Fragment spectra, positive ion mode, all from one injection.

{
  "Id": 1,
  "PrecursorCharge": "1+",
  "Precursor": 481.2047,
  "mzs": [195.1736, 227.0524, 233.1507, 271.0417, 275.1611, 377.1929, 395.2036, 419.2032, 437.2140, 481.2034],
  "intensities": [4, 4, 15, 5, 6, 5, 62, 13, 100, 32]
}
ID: C22H34NaO10+; most likely C22H34O10 as [M+Na]+. No structure assigned. Confidence 0.97. Eluted at 10.1 min.
Chance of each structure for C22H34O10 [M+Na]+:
CC1=CC(=O)CC(C)(C)C1CCC(C)OC1OC(COC(=O)CC(=O)O)C(O)C(O)C1O 35%
something else 65%
Fragment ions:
481.2034 C22H34NaO10+ (precursor)
437.2140 C21H34NaO8+
419.2032 C21H32NaO7+
395.2036 C19H32NaO7+
377.1929 C19H30NaO6+
275.1611 C15H24NaO3+
271.0417 C9H12NaO8+
233.1507 C13H22NaO2+
195.1736 C13H23O+

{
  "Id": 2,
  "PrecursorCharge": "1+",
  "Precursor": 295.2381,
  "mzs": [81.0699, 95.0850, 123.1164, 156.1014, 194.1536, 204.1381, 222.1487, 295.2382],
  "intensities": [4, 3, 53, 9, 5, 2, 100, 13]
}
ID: C17H31N2O2+; most likely C17H30N2O2 as [M+H]+. No structure assigned. Confidence 0.99. Eluted at 10.2 min.
Chance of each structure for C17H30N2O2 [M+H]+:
CC1(C)CC(N2C(=O)CC(C(C)(C)C)C2=O)CC(C)(C)N1 7%
CCC(C)C1CC(=O)N(C2CC(C)(C)NC(C)(C)C2)C1=O 5%
CCCCC1CC(=O)N(C2CC(C)(C)NC(C)(C)C2)C1=O 4%
CC(C)CC1CC(=O)N(C2CC(C)(C)NC(C)(C)C2)C1=O 3%
something else 81%
Fragment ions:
295.2382 C17H31N2O2+ (precursor)
222.1487 C13H20NO2+
194.1536 C12H20NO+
156.1014 C8H14NO2+
123.1164 C9H15+

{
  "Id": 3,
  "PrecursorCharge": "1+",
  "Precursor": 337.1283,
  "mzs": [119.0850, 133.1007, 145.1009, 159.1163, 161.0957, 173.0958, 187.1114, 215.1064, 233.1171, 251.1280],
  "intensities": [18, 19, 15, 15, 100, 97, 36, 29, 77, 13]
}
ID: C17H21O7+; most likely C17H20O7 as [M+H]+. No structure assigned. Confidence 0.96. Eluted at 10.2 min.
Fragment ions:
233.1171 C14H17O3+
215.1064 C14H15O2+
187.1114 C13H15O+
173.0958 C12H13O+
161.0957 C11H13O+
159.1163 C12H15+
145.1009 C11H13+
133.1007 C10H13+
119.0850 C9H11+

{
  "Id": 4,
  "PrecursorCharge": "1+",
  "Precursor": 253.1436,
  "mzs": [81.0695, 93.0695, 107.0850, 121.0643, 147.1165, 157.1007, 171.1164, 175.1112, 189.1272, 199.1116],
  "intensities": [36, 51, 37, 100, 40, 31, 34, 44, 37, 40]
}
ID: The ion is C14H21O4+. Confidence 1.00. Eluted at 10.2 min.
Fragment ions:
199.1116 C14H15O+
189.1272 C13H17O+
175.1112 C12H15O+
171.1164 C13H15+
157.1007 C12H13+
147.1165 C11H15+
121.0643 C8H9O+
107.0850 C8H11+
93.0695 C7H9+
81.0695 C6H9+

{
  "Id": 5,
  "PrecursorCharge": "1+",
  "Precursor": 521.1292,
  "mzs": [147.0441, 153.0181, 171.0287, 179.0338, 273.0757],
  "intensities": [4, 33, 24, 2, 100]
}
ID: The ion is C24H25O13+. Confidence 1.00. Eluted at 10.3 min.
Fragment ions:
273.0757 C15H13O5+
171.0287 C7H7O5+
153.0181 C7H5O4+

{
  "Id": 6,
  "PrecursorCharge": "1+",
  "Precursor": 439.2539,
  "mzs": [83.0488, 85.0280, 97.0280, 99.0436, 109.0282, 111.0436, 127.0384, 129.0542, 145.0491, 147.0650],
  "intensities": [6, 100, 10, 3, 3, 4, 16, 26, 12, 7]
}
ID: C20H39O10+; most likely C20H38O10 as [M+H]+. No structure assigned. Class: Fatty Acyls. Confidence 0.97. Eluted at 10.3 min.
Chance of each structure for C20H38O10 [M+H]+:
CCCCCCCCOC1OC(CO)C(O)C(O)C1OC1OC(C)C(O)C(O)C1O 11%
CCCCCCCCOC1OC(CO)C(OC2OC(C)C(O)C(O)C2O)C(O)C1O 4%
CCCCCCCCOC1OC(COC2OC(C)C(O)C(O)C2O)C(O)C(O)C1O 4%
CCCCCCCCOC1OC(CO)C(O)C(OC2OC(C)C(O)C(O)C2O)C1O 3%
something else 78%
Fragment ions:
147.0650 C6H11O4+
145.0491 C6H9O4+
129.0542 C6H9O3+
127.0384 C6H7O3+
111.0436 C6H7O2+
97.0280 C5H5O2+
85.0280 C4H5O2+
83.0488 C5H7O+

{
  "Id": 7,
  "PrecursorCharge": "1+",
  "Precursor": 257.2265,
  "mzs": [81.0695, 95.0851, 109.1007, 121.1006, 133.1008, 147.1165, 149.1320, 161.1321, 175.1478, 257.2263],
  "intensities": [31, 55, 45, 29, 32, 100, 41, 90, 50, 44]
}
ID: The ion is C19H29+. Confidence 1.00. Eluted at 10.3 min.
Chance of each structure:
Androstane-3,17-diol, CC12CCC3C(CCC4CC(O)CCC43C)C1CCC2O as [M+H-2H2O]+ 17%
CC12CCCC1C1CC=C3CC(O)CCC3(C)C1CC2 as [M+H-H2O]+ 9%
CC12CCCC=C1CCC1C2CCC2(C)C(O)CCC12 as [M+H-H2O]+ 9%
something else 65%
Fragment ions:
257.2263 C19H29+ (precursor)
175.1478 C13H19+
161.1321 C12H17+
149.1320 C11H17+
147.1165 C11H15+
133.1008 C10H13+
121.1006 C9H13+
109.1007 C8H13+
95.0851 C7H11+
81.0695 C6H9+

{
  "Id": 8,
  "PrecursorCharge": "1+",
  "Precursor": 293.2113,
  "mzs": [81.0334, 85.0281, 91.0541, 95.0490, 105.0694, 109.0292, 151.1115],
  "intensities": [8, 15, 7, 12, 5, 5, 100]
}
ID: The ion is C18H29O3+. Confidence 0.98. Eluted at 10.4 min.
Fragment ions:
151.1115 C10H15O+
105.0694 C8H9+
95.0490 C6H7O+
91.0541 C7H7+
85.0281 C4H5O2+
81.0334 C5H5O+

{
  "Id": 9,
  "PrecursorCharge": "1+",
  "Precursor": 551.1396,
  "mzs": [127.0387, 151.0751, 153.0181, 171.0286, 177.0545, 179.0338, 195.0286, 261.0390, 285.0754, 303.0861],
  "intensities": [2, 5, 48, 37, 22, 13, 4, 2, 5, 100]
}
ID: C25H27O14+; most likely C25H26O14 as [M+H]+. No structure assigned. Confidence 0.99. Eluted at 10.4 min.
Chance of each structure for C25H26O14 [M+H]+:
COc1ccc(C2CC(=O)c3c(O)cc(OC4OC(COC(=O)CC(=O)O)C(O)C(O)C4O)cc3O2)cc1O (in silico) 19%
something else 81%
Fragment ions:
303.0861 C16H15O6+
285.0754 C16H13O5+
179.0338 C9H7O4+
177.0545 C10H9O3+
171.0286 C7H7O5+
153.0181 C7H5O4+
151.0751 C9H11O2+

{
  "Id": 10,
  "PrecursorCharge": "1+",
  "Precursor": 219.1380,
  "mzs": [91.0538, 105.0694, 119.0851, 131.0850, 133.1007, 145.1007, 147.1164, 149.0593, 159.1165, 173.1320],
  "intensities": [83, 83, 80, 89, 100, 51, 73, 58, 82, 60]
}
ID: The ion is C14H19O2+. Confidence 1.00. Eluted at 10.5 min.
Fragment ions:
173.1320 C13H17+
159.1165 C12H15+
149.0593 C9H9O2+
147.1164 C11H15+
145.1007 C11H13+
133.1007 C10H13+
131.0850 C10H11+
119.0851 C9H11+
105.0694 C8H9+
91.0538 C7H7+

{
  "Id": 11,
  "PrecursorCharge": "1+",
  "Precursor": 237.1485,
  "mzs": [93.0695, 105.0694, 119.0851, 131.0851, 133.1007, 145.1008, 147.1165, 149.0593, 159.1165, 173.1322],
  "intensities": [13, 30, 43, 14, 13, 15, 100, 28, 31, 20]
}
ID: The ion is C14H21O3+. Confidence 1.00. Eluted at 10.5 min.
Fragment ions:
173.1322 C13H17+
159.1165 C12H15+
149.0593 C9H9O2+
147.1165 C11H15+
145.1008 C11H13+
133.1007 C10H13+
131.0851 C10H11+
119.0851 C9H11+
105.0694 C8H9+
93.0695 C7H9+

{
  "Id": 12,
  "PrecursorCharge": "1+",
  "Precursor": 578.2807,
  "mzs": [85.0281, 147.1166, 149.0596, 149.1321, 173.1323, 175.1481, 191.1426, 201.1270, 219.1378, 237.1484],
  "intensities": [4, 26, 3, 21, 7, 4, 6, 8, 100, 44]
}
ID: C26H44NO13+; most likely C26H40O13 as [M+NH4]+. No structure assigned. Confidence 0.99. Eluted at 10.5 min.
Fragment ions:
237.1484 C14H21O3+
219.1378 C14H19O2+
201.1270 C14H17O+
191.1426 C13H19O+
173.1323 C13H17+
149.1321 C11H17+
147.1166 C11H15+

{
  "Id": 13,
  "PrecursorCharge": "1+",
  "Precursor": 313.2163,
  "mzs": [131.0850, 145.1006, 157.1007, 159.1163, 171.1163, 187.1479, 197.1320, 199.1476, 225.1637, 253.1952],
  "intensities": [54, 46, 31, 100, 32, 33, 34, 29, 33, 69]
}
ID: The ion is C21H29O2+. Confidence 1.00. Eluted at 10.5 min.
Fragment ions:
253.1952 C19H25+
225.1637 C17H21+
199.1476 C15H19+
197.1320 C15H17+
187.1479 C14H19+
171.1163 C13H15+
159.1163 C12H15+
157.1007 C12H13+
145.1006 C11H13+
131.0850 C10H11+

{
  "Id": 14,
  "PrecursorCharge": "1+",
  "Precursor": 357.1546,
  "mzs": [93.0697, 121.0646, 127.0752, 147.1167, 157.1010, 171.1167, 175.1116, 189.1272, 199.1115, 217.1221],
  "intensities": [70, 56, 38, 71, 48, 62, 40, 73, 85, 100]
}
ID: C17H25O8+; most likely C17H24O8 as [M+H]+. No structure assigned. Confidence 0.81. Eluted at 10.5 min.
Fragment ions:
217.1221 C14H17O2+
199.1115 C14H15O+
189.1272 C13H17O+
175.1116 C12H15O+
171.1167 C13H15+
157.1010 C12H13+
147.1167 C11H15+
127.0752 C7H11O2+
121.0646 C8H9O+
93.0697 C7H9+

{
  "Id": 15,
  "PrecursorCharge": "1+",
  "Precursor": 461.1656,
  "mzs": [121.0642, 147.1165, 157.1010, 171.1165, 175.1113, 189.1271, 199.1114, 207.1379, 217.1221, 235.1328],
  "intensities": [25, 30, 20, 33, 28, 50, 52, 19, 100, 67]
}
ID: C20H29O12+; most likely C20H28O12 as [M+H]+. No structure assigned. This ion alone may not settle the call. Confidence 0.91. Eluted at 10.5 min.
Fragment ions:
235.1328 C14H19O3+
217.1221 C14H17O2+
207.1379 C13H19O2+
199.1114 C14H15O+
189.1271 C13H17O+
175.1113 C12H15O+
171.1165 C13H15+
157.1010 C12H13+
147.1165 C11H15+
121.0642 C8H9O+

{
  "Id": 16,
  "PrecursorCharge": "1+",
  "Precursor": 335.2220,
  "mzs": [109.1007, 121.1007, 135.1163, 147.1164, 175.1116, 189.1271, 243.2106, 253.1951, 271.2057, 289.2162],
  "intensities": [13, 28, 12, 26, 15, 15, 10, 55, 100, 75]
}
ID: C20H31O4+; most likely C20H30O4 as [M+H]+. No structure assigned. Confidence 0.91. Eluted at 10.6 min.
Chance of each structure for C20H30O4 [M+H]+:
C=CC1(C)CC(O)C2(CCC3C(C)(C(=O)O)CCCC3(C)C2=O)C1 11%
8alpha-8-Hydroxy-12-oxo-13-abieten-18-oic acid, CC(C)C1=CC2(O)CCC3C(C)(C(=O)O)CCCC3(C)C2CC1=O 5%
CC1C(=O)C23CCC4C(C)(C(=O)O)CCCC4(C)C2(O)CCC1C3 4%
something else 80%
Fragment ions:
271.2057 C19H27O+
253.1951 C19H25+
243.2106 C18H27+
189.1271 C13H17O+
175.1116 C12H15O+
147.1164 C11H15+
135.1163 C10H15+
121.1007 C9H13+
109.1007 C8H13+

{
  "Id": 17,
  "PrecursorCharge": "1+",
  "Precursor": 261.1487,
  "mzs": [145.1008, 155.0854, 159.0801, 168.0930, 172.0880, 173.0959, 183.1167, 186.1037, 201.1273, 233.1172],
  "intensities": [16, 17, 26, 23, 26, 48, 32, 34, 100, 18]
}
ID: Level 3: related to the [M+H-H2O]+ ion of 3-(2,2-dimethyl(2H-3,4,5,6-tetrahydropyran-4-yl))-3-(4-methylphenyl)propanoic acid, Cc1ccc(C(CC(=O)O)C2CCOC(C)(C)C2)cc1, with +O -CH2 (+1.9793 Da). That gives C16H21O3+. Treat the relationship as a lead only. Eluted at 10.7 min.
Fragment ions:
201.1273 C14H17O+
186.1037 C13H14O+•
183.1167 C14H15+
173.0959 C12H13O+
172.0880 C12H12O+•
159.0801 C11H11O+
155.0854 C12H11+
145.1008 C11H13+

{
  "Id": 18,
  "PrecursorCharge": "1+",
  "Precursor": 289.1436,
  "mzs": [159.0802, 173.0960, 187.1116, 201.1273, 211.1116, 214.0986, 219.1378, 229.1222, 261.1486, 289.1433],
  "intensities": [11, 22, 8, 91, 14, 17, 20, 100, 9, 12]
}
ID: The ion is C17H21O4+. Confidence 1.00. Eluted at 10.7 min.
Fragment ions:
289.1433 C17H21O4+ (precursor)
229.1222 C15H17O2+
219.1378 C14H19O2+
214.0986 C14H14O2+•
211.1116 C15H15O+
201.1273 C14H17O+
187.1116 C13H15O+
173.0960 C12H13O+
159.0802 C11H11O+

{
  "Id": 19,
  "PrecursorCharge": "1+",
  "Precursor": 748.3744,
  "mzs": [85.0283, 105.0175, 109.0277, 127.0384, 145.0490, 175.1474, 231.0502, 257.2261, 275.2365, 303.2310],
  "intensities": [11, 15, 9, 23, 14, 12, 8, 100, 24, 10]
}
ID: C35H58NO16+; most likely C35H54O16 as [M+NH4]+. No structure assigned. Confidence 0.98. Eluted at 10.7 min.
Fragment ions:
303.2310 C20H31O2+
275.2365 C19H31O+
257.2261 C19H29+
175.1474 C13H19+
145.0490 C6H9O4+
127.0384 C6H7O3+
109.0277 C6H5O2+
105.0175 C3H5O4+
85.0283 C4H5O2+

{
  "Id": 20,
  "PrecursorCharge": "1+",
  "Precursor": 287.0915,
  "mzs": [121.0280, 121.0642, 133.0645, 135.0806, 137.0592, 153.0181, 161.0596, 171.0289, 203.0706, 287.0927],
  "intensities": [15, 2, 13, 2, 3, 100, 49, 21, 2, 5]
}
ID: Neutral formula C16H14O5 ([M+H]+); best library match isosakuranetin, SMILES c1cc(C2CC(=O)c3c(O)cc(O)cc3O2)ccc1OC. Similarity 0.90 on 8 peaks. Eluted at 10.8 min.
Fragment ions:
287.0927 C16H15O5+ (precursor)
171.0289 C7H7O5+
161.0596 C10H9O2+
153.0181 C7H5O4+
137.0592 C8H9O2+
135.0806 C9H11O+
133.0645 C9H9O+
121.0642 C8H9O+

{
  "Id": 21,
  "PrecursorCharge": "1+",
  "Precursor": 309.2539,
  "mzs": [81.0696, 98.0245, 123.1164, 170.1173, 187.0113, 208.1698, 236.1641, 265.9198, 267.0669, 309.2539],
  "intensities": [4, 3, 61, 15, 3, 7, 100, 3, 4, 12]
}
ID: C18H33N2O2+; most likely C18H32N2O2 as [M+H]+. No structure assigned. Confidence 0.97. Eluted at 10.8 min.
Fragment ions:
309.2539 C18H33N2O2+ (precursor)
236.1641 C14H22NO2+
208.1698 C13H22NO+
170.1173 C9H16NO2+
123.1164 C9H15+

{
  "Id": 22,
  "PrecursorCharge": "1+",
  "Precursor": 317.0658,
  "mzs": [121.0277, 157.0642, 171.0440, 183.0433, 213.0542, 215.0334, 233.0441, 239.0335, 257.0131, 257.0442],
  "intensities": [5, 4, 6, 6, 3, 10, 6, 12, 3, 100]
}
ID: The ion is C16H13O7+. Confidence 0.99. Eluted at 10.8 min.
Fragment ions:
257.0442 C14H9O5+
233.0441 C12H9O5+
215.0334 C12H7O4+
183.0433 C12H7O2+
171.0440 C11H7O2+
157.0642 C11H9O+
121.0277 C7H5O2+

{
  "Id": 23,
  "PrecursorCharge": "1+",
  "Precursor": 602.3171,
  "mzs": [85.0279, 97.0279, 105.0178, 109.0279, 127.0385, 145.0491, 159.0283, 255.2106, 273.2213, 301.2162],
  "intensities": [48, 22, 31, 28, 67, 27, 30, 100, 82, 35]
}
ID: C29H48NO12+; most likely C29H44O12 as [M+NH4]+. No structure assigned. Confidence 0.99. Eluted at 10.8 min.
Fragment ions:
273.2213 C19H29O+
255.2106 C19H27+
159.0283 C6H7O5+
145.0491 C6H9O4+
127.0385 C6H7O3+
109.0279 C6H5O2+
105.0178 C3H5O4+
97.0279 C5H5O2+
85.0279 C4H5O2+

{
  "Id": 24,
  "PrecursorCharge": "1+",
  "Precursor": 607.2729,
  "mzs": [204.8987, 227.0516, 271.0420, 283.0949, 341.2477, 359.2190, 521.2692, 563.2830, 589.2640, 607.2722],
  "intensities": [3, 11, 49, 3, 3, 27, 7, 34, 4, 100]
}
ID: C29H44NaO12+; most likely C29H44O12 as [M+Na]+. No structure assigned. Class: Prenol lipids. Confidence 0.98. Eluted at 10.8 min.
Fragment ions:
607.2722 C29H44NaO12+ (precursor)
521.2692 C26H42NaO9+
359.2190 C20H32NaO4+
283.0949 C17H15O4+
271.0420 C9H12NaO8+
227.0516 C8H12NaO6+

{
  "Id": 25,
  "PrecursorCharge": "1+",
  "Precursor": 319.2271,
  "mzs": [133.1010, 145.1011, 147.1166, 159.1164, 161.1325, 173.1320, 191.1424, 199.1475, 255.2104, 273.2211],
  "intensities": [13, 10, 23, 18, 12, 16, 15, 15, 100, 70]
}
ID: C20H31O3+; most likely C20H30O3 as [M+H]+. No structure assigned. Confidence 0.75. Eluted at 10.8 min.
Chance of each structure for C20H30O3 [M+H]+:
Isosteviol, CC12CCC3C(CCC4C(C)(C(=O)O)CCCC34C)(CC1=O)C2 12%
Steviol, C=C1CC23CCC4C(C)(C(=O)O)CCCC4(C)C2CCC1(O)C3 4%
something else 84%
Fragment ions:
273.2211 C19H29O+
255.2104 C19H27+
199.1475 C15H19+
191.1424 C13H19O+
173.1320 C13H17+
161.1325 C12H17+
159.1164 C12H15+
147.1166 C11H15+
145.1011 C11H13+
133.1010 C10H13+

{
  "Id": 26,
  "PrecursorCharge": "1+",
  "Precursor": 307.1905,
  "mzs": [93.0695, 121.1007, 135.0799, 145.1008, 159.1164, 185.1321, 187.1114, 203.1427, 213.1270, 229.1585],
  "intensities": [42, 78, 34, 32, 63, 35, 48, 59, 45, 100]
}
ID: The ion is C18H27O4+. Confidence 1.00. Eluted at 10.9 min.
Fragment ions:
229.1585 C16H21O+
213.1270 C15H17O+
203.1427 C14H19O+
187.1114 C13H15O+
185.1321 C14H17+
159.1164 C12H15+
145.1008 C11H13+
135.0799 C9H11O+
121.1007 C9H13+
93.0695 C7H9+

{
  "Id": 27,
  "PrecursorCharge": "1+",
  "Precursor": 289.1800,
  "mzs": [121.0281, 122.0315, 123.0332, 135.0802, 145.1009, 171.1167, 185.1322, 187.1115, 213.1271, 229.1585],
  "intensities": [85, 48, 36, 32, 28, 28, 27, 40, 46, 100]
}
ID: The ion is C18H25O3+. Confidence 0.99. Eluted at 10.9 min.
Fragment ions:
229.1585 C16H21O+
213.1271 C15H17O+
187.1115 C13H15O+
185.1322 C14H17+
171.1167 C13H15+
145.1009 C11H13+
135.0802 C9H11O+
121.0281 C7H5O2+

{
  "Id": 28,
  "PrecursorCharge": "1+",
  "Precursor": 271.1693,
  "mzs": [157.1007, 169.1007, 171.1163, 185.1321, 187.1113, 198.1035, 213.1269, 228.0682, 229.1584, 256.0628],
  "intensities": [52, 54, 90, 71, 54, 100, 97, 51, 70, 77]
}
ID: Best ion formula, uncertain: C18H23O2+. Confidence 0.50. Eluted at 10.9 min.
Fragment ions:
229.1584 C16H21O+
213.1269 C15H17O+
198.1035 C14H14O+•
187.1113 C13H15O+
185.1321 C14H17+
171.1163 C13H15+
169.1007 C13H13+
157.1007 C12H13+

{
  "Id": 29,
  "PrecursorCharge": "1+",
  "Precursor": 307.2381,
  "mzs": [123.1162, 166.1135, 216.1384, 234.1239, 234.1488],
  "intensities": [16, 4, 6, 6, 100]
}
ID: The ion is C18H31N2O2+. Confidence 0.99. Eluted at 11.1 min.
Chance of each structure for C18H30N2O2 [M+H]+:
CC1CCC2C(=O)N(C3CC(C)(C)NC(C)(C)C3)C(=O)C2C1 23%
CC1CCCc2c1c(O)n(C1CC(C)(C)NC(C)(C)C1)c2O 6%
something else 71%
Fragment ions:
234.1488 C14H20NO2+
123.1162 C9H15+

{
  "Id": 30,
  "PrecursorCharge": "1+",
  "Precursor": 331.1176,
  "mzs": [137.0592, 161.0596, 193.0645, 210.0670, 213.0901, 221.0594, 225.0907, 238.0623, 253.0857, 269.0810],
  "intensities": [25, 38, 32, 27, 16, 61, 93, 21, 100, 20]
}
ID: C18H19O6+; most likely C18H18O6 as [M+H]+. No structure assigned. Confidence 0.96. Eluted at 11.1 min.
Chance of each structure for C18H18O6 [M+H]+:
Ficusal, COc1cc(C2Oc3c(OC)cc(C=O)cc3C2CO)ccc1O 34%
COc1cc(O)cc(C2Oc3c(OC)cc(C=O)cc3C2CO)c1 5%
3,4-bis(4-hydroxy-3-methoxyphenyl)oxolan-2-one, COc1cc(C2COC(=O)C2c2ccc(O)c(OC)c2)ccc1O 5%
something else 56%
Fragment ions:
253.0857 C16H13O3+
238.0623 C15H10O3+•
225.0907 C15H13O2+
221.0594 C15H9O2+
213.0901 C14H13O2+
210.0670 C14H10O2+•
193.0645 C14H9O+
161.0596 C10H9O2+
137.0592 C8H9O2+

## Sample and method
Organism: Sorghum bicolor
Mass spectrometer: Orbitrap Fusion
Study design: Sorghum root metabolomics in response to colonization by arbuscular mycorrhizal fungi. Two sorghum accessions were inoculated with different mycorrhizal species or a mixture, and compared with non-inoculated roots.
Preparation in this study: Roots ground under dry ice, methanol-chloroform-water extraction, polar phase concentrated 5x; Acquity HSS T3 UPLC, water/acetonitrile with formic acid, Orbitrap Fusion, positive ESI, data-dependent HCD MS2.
Run details: strain: accession PI56; method: HSS T3 reversed-phase LC, positive ESI, Orbitrap Fusion; material: root
Title: Sorghum Root Metabolomics
MassIVE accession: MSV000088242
